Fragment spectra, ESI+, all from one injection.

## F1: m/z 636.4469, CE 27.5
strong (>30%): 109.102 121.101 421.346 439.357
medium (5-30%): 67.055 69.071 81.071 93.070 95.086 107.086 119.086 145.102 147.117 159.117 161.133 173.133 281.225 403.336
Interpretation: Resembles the [M+NH4]+ spectrum of a known compound (C=C(C)C(O)CCC(C)(O)C1(O)CCC2(C)C1C(OC(C)=O)CC1C3(C)CCC(OC(=O)CC(=O)O)C(C)(C)C3CCC12C, m/z 638.4263); the precursor differs by +CH2 -O. Ion C36H62NO8+, neutral C36H58O8. The scaffold is a hypothesis.
Peak assignments: 67.055 C5H7+ | 69.071 C5H9+ | 81.071 C6H9+ | 93.070 C7H9+ | 95.086 C7H11+ | 107.086 C8H11+ | 109.102 C8H13+ | 119.086 C9H11+ | 121.101 C9H13+ | 145.102 C11H13+ | 147.117 C11H15+ | 159.117 C12H15+ | 161.133 C12H17+ | 173.133 C13H17+ | 439.357 C30H47O2+

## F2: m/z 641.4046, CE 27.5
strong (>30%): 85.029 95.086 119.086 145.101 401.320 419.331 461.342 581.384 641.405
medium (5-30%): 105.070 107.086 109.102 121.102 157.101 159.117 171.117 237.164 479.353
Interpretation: The ion is C38H57O8+.
Peak assignments: 85.029 C4H5O2+ | 95.086 C7H11+ | 105.070 C8H9+ | 107.086 C8H11+ | 109.102 C8H13+ | 119.086 C9H11+ | 121.102 C9H13+ | 145.101 C11H13+ | 157.101 C12H13+ | 159.117 C12H15+ | 171.117 C13H15+ | 237.164 C18H21+ | 401.320 C30H41+ | 419.331 C30H43O+ | 461.342 C32H45O2+ | 479.353 C32H47O3+ | 581.384 C36H53O6+ (C2H4O2 lost) | 641.405 C38H57O8+ (precursor)

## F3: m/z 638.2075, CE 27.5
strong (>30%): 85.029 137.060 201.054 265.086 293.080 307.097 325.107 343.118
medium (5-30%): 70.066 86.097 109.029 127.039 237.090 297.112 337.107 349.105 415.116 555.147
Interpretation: The ion is C29H36NO15+.
Peak assignments: 85.029 C4H5O2+ | 109.029 C6H5O2+ | 127.039 C6H7O3+ | 137.060 C8H9O2+ | 201.054 C12H9O3+ | 237.090 C16H13O2+ | 265.086 C17H13O3+ | 293.080 C18H13O4+ | 297.112 C18H17O4+ | 307.097 C19H15O4+ | 325.107 C19H17O5+ | 337.107 C20H17O5+ | 343.118 C19H19O6+

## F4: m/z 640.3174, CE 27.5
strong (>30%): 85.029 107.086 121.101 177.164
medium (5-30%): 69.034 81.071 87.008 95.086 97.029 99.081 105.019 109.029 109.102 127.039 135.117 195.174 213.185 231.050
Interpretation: Ion C28H50NO15+, likely [M+NH4]+ of C28H46O15; structure open.
Peak assignments: 69.034 C4H5O+ | 81.071 C6H9+ | 85.029 C4H5O2+ | 87.008 C3H3O3+ | 95.086 C7H11+ | 97.029 C5H5O2+ | 99.081 C6H11O+ | 105.019 C3H5O4+ | 107.086 C8H11+ | 109.029 C6H5O2+ | 109.102 C8H13+ | 121.101 C9H13+ | 127.039 C6H7O3+ | 135.117 C10H15+ | 177.164 C13H21+ | 195.174 C13H23O+ | 213.185 C13H25O2+ | 231.050 C9H11O7+

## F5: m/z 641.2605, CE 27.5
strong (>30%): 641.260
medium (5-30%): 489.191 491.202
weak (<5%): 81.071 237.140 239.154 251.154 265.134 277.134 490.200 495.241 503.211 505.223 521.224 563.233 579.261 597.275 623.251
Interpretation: Ion C35H37N4O8+, likely [M+H]+ of C35H36N4O8; structure open.
Peak assignments: 81.071 C6H9+ | 239.154 C16H19N2+ | 251.154 C17H19N2+ | 265.134 C17H17N2O+ | 277.134 C18H17N2O+ | 503.211 C33H29NO4+• | 579.261 C34H35N4O5+ (CH2O3 lost) | 623.251 C35H35N4O7+ (H2O lost) | 641.260 C35H37N4O8+ (precursor)

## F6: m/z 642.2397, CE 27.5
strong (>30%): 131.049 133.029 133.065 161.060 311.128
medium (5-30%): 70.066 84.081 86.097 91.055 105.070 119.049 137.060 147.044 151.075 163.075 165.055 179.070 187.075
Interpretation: Ion C29H40NO15+, likely [M+NH4]+ of C29H36O15; structure open.
Peak assignments: 91.055 C7H7+ | 105.070 C8H9+ | 119.049 C8H7O+ | 131.049 C9H7O+ | 133.029 C8H5O2+ | 133.065 C9H9O+ | 137.060 C8H9O2+ | 147.044 C9H7O2+ | 151.075 C9H11O2+ | 161.060 C10H9O2+ | 163.075 C10H11O2+ | 165.055 C9H9O3+ | 179.070 C10H11O3+ | 187.075 C12H11O2+ | 311.128 C19H19O4+

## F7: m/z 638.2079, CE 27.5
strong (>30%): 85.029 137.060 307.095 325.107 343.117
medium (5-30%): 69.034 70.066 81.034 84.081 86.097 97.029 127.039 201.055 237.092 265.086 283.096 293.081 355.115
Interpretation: The ion is C29H36NO15+.
Peak assignments: 69.034 C4H5O+ | 81.034 C5H5O+ | 85.029 C4H5O2+ | 97.029 C5H5O2+ | 127.039 C6H7O3+ | 137.060 C8H9O2+ | 201.055 C12H9O3+ | 237.092 C16H13O2+ | 265.086 C17H13O3+ | 283.096 C17H15O4+ | 293.081 C18H13O4+ | 325.107 C19H17O5+ | 343.117 C19H19O6+

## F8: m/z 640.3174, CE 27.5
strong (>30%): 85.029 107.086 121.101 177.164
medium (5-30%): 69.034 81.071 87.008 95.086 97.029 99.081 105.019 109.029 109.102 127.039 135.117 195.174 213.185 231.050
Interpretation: Ion C28H50NO15+, likely [M+NH4]+ of C28H46O15; structure open.
Peak assignments: 69.034 C4H5O+ | 81.071 C6H9+ | 85.029 C4H5O2+ | 87.008 C3H3O3+ | 95.086 C7H11+ | 97.029 C5H5O2+ | 99.081 C6H11O+ | 105.019 C3H5O4+ | 107.086 C8H11+ | 109.029 C6H5O2+ | 109.102 C8H13+ | 121.101 C9H13+ | 127.039 C6H7O3+ | 135.117 C10H15+ | 177.164 C13H21+ | 195.174 C13H23O+ | 213.185 C13H25O2+ | 231.050 C9H11O7+

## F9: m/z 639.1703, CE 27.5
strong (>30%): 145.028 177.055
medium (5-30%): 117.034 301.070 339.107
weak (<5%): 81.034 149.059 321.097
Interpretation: The ion is C32H31O14+. Likely class: Flavonoids.
Peak assignments: 117.034 C8H5O+ | 145.028 C9H5O2+ | 177.055 C10H9O3+ | 301.070 C16H13O6+ | 339.107 C16H19O8+

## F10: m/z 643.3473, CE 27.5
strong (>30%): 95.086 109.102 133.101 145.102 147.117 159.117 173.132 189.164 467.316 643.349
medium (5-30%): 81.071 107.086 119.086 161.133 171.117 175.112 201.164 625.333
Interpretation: Ion formula probably C36H51O10+.
Peak assignments: 81.071 C6H9+ | 95.086 C7H11+ | 107.086 C8H11+ | 109.102 C8H13+ | 119.086 C9H11+ | 133.101 C10H13+ | 145.102 C11H13+ | 147.117 C11H15+ | 159.117 C12H15+ | 161.133 C12H17+ | 171.117 C13H15+ | 173.132 C13H17+ | 175.112 C12H15O+ | 189.164 C14H21+ | 201.164 C15H21+ | 467.316 C30H43O4+ | 643.349 C36H51O10+ (precursor)

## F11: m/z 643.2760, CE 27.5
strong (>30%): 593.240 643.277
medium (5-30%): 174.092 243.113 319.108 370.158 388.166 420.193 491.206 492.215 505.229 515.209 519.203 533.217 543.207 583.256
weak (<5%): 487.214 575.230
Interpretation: Ion C35H39N4O8+, likely [M+H]+ of C35H38N4O8; structure open.
Peak assignments: 174.092 C11H12NO+ | 243.113 C14H15N2O2+ | 319.108 C19H15N2O3+ | 388.166 C23H22N3O3+ | 420.193 C24H26N3O4+ | 487.214 C30H31O6+ | 505.229 C24H33N4O8+ | 519.203 C30H31O8+ | 575.230 C34H31N4O5+ (CH8O3 lost) | 583.256 C33H35N4O6+ (C2H4O2 lost) | 593.240 C34H33N4O6+ (CH6O2 lost) | 643.277 C35H39N4O8+ (precursor)

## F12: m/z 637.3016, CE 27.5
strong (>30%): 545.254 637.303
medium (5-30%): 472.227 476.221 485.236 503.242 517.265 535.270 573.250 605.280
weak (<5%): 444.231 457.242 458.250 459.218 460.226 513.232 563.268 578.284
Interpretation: Ion C37H41N4O6+, likely [M+H]+ of C37H40N4O6; structure open.
Peak assignments: 458.250 C33H32NO+ | 472.227 C33H30NO2+ | 485.236 C34H31NO2+• | 535.270 C33H35N4O3+ | 545.254 C34H33N4O3+ (C3H8O3 lost) | 573.250 C35H33N4O4+ (C2H8O2 lost) | 637.303 C37H41N4O6+ (precursor)
Candidates for C37H40N4O6 [M+H]+, with the chance of each: C=Cc1c(C)c2cc3nc(c(CC(=O)OC)c4nc(cc5[nH]c(cc1[nH]2)c(C)c5CC)C(C)=C4C(=O)OC)C(=CCC(=O)OC)C3C, p=0.26 | C=Cc1c(C)c2cc3nc(c(CCC(=O)OC)c4nc(cc5[nH]c(cc1[nH]2)c(C)c5CC)C(C)=C4C(=O)OC)C(CCC(=O)O)=C3C, p=0.03 | none of these, p=0.71

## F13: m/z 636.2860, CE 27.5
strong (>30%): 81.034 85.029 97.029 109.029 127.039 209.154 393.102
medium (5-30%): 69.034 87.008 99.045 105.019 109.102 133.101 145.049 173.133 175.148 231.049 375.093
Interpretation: Ion C28H46NO15+, likely [M+NH4]+ of C28H42O15; structure open.
Peak assignments: 69.034 C4H5O+ | 81.034 C5H5O+ | 85.029 C4H5O2+ | 87.008 C3H3O3+ | 97.029 C5H5O2+ | 99.045 C5H7O2+ | 105.019 C3H5O4+ | 109.029 C6H5O2+ | 109.102 C8H13+ | 127.039 C6H7O3+ | 133.101 C10H13+ | 145.049 C6H9O4+ | 173.133 C13H17+ | 175.148 C13H19+ | 209.154 C13H21O2+ | 375.093 C15H19O11+ | 393.102 C15H21O12+

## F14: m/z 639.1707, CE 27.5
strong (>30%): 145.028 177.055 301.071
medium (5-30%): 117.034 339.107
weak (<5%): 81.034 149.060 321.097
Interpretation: The ion is C32H31O14+.
Peak assignments: 117.034 C8H5O+ | 145.028 C9H5O2+ | 177.055 C10H9O3+ | 301.071 C16H13O6+ | 321.097 C16H17O7+ | 339.107 C16H19O8+

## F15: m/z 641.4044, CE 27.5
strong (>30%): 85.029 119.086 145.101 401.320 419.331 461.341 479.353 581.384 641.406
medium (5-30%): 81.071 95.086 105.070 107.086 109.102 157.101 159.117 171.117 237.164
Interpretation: The ion is C38H57O8+.
Peak assignments: 81.071 C6H9+ | 85.029 C4H5O2+ | 95.086 C7H11+ | 105.070 C8H9+ | 107.086 C8H11+ | 109.102 C8H13+ | 119.086 C9H11+ | 145.101 C11H13+ | 157.101 C12H13+ | 159.117 C12H15+ | 171.117 C13H15+ | 237.164 C18H21+ | 401.320 C30H41+ | 419.331 C30H43O+ | 461.341 C32H45O2+ | 479.353 C32H47O3+ | 581.384 C36H53O6+ (C2H4O2 lost) | 641.406 C38H57O8+ (precursor)

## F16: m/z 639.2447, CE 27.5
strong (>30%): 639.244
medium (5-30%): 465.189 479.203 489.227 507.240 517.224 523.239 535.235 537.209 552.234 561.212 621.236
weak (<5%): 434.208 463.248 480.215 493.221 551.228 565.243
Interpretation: Ion C35H35N4O8+, likely [M+H]+ of C35H34N4O8; structure open.
Peak assignments: 434.208 C25H28N3O4+ | 465.189 C25H27N3O6+• | 561.212 C30H31N3O8+• | 621.236 C35H33N4O7+ (H2O lost) | 639.244 C35H35N4O8+ (precursor)

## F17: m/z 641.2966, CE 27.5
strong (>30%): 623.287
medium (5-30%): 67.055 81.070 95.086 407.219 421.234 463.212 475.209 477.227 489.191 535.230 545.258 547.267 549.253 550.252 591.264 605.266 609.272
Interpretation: Ion C36H41N4O7+, likely [M+H]+ of C36H40N4O7; structure open.
Peak assignments: 67.055 C5H7+ | 81.070 C6H9+ | 95.086 C7H11+ | 407.219 C21H31N2O6+ | 421.234 C22H33N2O6+ | 463.212 C28H31O6+ | 489.191 C29H29O7+ | 545.258 C34H33N4O3+ (C2H8O4 lost) | 547.267 C31H37N3O6+• | 549.253 C35H35NO5+• | 609.272 C35H37N4O6+ (CH4O lost) | 623.287 C36H39N4O6+ (H2O lost)

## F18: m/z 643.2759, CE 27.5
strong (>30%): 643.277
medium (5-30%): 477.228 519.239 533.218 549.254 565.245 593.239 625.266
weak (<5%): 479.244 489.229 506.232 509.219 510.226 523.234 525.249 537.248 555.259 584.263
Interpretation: Ion C35H39N4O8+, likely [M+H]+ of C35H38N4O8; structure open. Likely class: Tetrapyrroles and derivatives.
Peak assignments: 506.232 C33H32NO4+ | 537.248 C31H37O8+ | 565.245 C33H33N4O5+ (C2H6O3 lost) | 593.239 C34H33N4O6+ (CH6O2 lost) | 625.266 C35H37N4O7+ (H2O lost) | 643.277 C35H39N4O8+ (precursor)

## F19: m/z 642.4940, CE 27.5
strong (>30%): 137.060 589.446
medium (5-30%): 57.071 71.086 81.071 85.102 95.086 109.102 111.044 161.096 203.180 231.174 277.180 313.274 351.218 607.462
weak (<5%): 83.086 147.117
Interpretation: Ion C36H68NO8+, likely [M+NH4]+ of C36H64O8; structure open.
Peak assignments: 57.071 C4H9+ | 71.086 C5H11+ | 81.071 C6H9+ | 83.086 C6H11+ | 85.102 C6H13+ | 95.086 C7H11+ | 109.102 C8H13+ | 111.044 C6H7O2+ | 137.060 C8H9O2+ | 147.117 C11H15+ | 161.096 C11H13O+ | 203.180 C15H23+ | 231.174 C16H23O+ | 277.180 C17H25O3+ | 313.274 C19H37O3+ | 351.218 C20H31O5+ | 589.446 C36H61O6+ (2 H2O + NH3 lost)

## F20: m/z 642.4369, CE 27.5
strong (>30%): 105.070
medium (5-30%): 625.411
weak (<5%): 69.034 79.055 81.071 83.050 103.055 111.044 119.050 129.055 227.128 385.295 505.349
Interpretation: Ion formula probably C38H60NO7+.
Peak assignments: 79.055 C6H7+ | 105.070 C8H9+ | 129.055 C6H9O3+ | 625.411 C38H57O7+ (NH3 lost)
Candidates for C38H56O7 [M+NH4]+, with the chance of each: CCCCCCCCCCCCCCCC(=O)OCC(O)C1OC(c2ccc(C)cc2)OC2COC(c3ccc(C)cc3)OC21 (in silico), p=0.16 | none of these, p=0.84

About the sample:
Source given for the study: Astragalus membranaceus
Instrument: Q Exactive
Study: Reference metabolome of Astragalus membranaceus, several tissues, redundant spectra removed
